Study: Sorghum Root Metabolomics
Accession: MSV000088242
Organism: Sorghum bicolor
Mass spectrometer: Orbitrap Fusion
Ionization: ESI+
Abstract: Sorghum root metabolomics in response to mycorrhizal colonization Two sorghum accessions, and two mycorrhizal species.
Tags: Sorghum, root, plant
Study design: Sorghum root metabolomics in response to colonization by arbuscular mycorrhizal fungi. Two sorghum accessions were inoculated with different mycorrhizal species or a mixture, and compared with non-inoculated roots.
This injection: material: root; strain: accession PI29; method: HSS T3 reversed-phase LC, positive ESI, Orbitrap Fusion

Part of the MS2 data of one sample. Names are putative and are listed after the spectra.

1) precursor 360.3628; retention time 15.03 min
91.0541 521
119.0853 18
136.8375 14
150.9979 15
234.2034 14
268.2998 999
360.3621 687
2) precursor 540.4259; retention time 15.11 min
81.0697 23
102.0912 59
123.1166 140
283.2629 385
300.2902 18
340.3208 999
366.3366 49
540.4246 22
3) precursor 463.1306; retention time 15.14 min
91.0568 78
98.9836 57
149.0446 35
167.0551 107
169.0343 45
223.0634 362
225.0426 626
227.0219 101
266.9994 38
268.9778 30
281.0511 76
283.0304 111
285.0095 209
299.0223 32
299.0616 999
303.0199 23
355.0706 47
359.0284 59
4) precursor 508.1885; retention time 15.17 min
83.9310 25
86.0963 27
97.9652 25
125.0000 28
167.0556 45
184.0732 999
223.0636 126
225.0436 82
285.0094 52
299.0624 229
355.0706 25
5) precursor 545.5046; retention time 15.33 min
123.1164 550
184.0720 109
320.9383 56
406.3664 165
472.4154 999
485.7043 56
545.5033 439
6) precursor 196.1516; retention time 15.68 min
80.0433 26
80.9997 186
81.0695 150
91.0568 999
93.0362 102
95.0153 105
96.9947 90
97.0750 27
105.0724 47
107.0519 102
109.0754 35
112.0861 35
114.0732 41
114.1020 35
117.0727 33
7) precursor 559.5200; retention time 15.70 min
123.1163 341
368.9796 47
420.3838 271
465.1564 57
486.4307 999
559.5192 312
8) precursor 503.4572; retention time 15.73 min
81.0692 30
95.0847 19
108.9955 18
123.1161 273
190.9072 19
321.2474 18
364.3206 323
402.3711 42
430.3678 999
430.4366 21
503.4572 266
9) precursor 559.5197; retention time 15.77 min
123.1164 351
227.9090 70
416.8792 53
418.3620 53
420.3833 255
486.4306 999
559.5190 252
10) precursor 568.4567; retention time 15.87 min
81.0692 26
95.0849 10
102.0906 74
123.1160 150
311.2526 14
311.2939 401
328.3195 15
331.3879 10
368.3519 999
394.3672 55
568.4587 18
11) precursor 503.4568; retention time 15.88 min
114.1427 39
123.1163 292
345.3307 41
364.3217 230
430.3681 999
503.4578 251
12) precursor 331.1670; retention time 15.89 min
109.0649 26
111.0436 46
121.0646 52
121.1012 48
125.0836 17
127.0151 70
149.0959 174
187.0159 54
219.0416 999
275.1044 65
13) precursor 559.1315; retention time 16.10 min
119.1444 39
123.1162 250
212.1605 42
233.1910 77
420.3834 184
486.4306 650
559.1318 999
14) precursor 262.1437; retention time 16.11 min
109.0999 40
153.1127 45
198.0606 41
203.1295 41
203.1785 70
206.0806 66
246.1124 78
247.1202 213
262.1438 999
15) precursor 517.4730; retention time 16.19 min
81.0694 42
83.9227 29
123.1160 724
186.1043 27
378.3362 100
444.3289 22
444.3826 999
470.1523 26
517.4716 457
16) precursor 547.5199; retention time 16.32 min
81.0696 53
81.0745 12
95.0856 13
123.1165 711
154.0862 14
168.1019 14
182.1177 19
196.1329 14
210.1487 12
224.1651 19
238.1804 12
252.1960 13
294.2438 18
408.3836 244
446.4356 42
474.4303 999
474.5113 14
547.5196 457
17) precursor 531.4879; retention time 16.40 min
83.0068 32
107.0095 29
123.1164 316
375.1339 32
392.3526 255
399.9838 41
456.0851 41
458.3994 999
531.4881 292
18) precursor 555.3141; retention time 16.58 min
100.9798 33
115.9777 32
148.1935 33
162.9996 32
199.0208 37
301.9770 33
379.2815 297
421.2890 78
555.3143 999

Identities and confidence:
1 (360.3628): Cetalkonium, CCCCCCCCCCCCCCCC[N+](C)(C)Cc1ccccc1 or a close isomer (C25H46N, [M]+).
Ranked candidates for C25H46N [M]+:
  0.96 Cetalkonium, CCCCCCCCCCCCCCCC[N+](C)(C)Cc1ccccc1
  0.04 other
2 (540.4259): The ion is C31H58NO6+.
3 (463.1306): Fragments: 299.0616 C16H9F2N2O2+, 281.0511 C16H7F2N2O+, 91.0568 C4H11S+. The ion is C23H22F3N2O3S+.
4 (508.1885): Unknown.
5 (545.5046): No confident match or formula.
6 (196.1516): No annotation.
7 (559.5200): No confident match or formula.
8 (503.4572): Main product ions: 430.3678 C28H48NO2+, 364.3206 C23H42NO2+. C32H59N2O2+ fits the precursor and fragments; [M+H]+ of C32H58N2O2. Structure not assigned.
9 (559.5197): Unknown.
10 (568.4567): Main product ions: 368.3519 C23H46NO2+, 311.2939 C20H39O2+, 123.1160 C9H15+. Likely formula C33H61NO6 ([M+H]+, ion C33H62NO6+).
Ranked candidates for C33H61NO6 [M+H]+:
  0.22 CCCCCCCCCCCCCCCCCC(=O)OCCN1C(C)(C)CC(OC(=O)CCC(=O)O)CC1(C)C (in silico)
  0.78 other
11 (503.4568): Unknown.
12 (331.1670): Fragment formulas: 219.0416 C8H12O5P+, 149.0959 C10H13O+, 127.0151 C2H8O4P+, 121.1012 C9H13+, 121.0646 C8H9O+, 111.0436 C6H7O2+. Likely formula C16H27O5P ([M+H]+, ion C16H28O5P+). Likely class: Organic phosphoric acids and derivatives.
Ranked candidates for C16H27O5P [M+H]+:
  0.50 (3,5-ditert-butyl-4-hydroxyphenyl) dimethyl phosphate, COP(=O)(OC)Oc1cc(C(C)(C)C)c(O)c(C(C)(C)C)c1
  0.50 other
13 (559.1315): Unassigned.
14 (262.1437): Fragment formulas: 246.1124 C14H16NO3+, 206.0806 C11H12NO3+, 109.0999 C8H13+. The ion is C15H20NO3+.
15 (517.4730): Ion C33H61N2O2+; neutral C33H60N2O2, RDBE 5; structure open.
16 (547.5199): Likely formula C35H66N2O2 ([M+H]+, ion C35H67N2O2+).
Ranked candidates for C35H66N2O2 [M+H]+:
  0.18 CCCCCCCCCCCCCCCCCCCCCCC1CC(=O)N(C2CC(C)(C)NC(C)(C)C2)C1=O (in silico)
  0.05 CCCCCCCCCCCCCCCCC(C)C(C)CC1C(=O)N(C2CC(C)(C)NC(C)(C)C2)C(=O)C1C
  0.04 CCCCCCCCCCCCCCCCCCC(C)CC1C(=O)N(C2CC(C)(C)NC(C)(C)C2)C(=O)C1C
  0.73 other
17 (531.4879): Unassigned.
18 (555.3141): Likely formula C27H48O10 ([M+Na]+, ion C27H48NaO10+).
